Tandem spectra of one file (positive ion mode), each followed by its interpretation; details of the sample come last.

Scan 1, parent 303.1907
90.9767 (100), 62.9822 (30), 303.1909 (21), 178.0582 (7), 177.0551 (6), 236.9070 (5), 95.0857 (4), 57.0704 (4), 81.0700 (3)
Unknown. Retention time: 5.8 min.

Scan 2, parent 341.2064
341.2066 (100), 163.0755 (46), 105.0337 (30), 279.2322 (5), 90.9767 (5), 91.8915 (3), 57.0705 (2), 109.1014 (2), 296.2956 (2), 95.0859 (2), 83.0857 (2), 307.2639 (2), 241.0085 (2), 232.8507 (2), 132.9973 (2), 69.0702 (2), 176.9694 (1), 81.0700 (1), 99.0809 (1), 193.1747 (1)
Unassigned. Retention time: 5.9 min.

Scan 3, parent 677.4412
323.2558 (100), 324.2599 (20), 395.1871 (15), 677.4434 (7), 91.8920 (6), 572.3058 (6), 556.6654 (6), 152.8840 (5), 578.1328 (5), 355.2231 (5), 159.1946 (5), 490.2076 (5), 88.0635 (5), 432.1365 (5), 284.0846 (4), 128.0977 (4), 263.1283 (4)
No confident match or formula. Retention time: 6.0 min.

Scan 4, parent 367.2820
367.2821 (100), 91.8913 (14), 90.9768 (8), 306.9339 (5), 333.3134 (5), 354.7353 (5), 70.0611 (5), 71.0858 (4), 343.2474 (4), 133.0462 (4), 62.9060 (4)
Not annotated. Retention time: 6.3 min.

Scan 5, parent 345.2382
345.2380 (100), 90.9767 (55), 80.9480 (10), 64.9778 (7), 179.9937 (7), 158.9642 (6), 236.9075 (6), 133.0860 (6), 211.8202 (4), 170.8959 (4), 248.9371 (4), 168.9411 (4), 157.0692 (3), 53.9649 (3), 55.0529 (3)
No annotation. Retention time: 6.3 min.

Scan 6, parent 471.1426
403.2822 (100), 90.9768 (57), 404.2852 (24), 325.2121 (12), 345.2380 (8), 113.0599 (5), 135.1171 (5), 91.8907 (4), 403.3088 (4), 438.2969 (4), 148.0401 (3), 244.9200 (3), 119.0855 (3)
Unknown. Retention time: 6.7 min.

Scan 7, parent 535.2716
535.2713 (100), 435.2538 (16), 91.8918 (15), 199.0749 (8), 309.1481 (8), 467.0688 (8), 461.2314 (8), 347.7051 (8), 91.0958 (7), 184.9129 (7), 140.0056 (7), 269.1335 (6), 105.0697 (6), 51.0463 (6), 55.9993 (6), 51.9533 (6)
No confident match or formula. Retention time: 7.1 min.

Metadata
Organism: Homo sapiens
Instrument: Q Exactive
Study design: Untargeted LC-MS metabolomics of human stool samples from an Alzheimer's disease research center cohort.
Material: stool
Dataset: U19 Stanford ADRC Samples
Tags: metabolomics, stool samples
MassIVE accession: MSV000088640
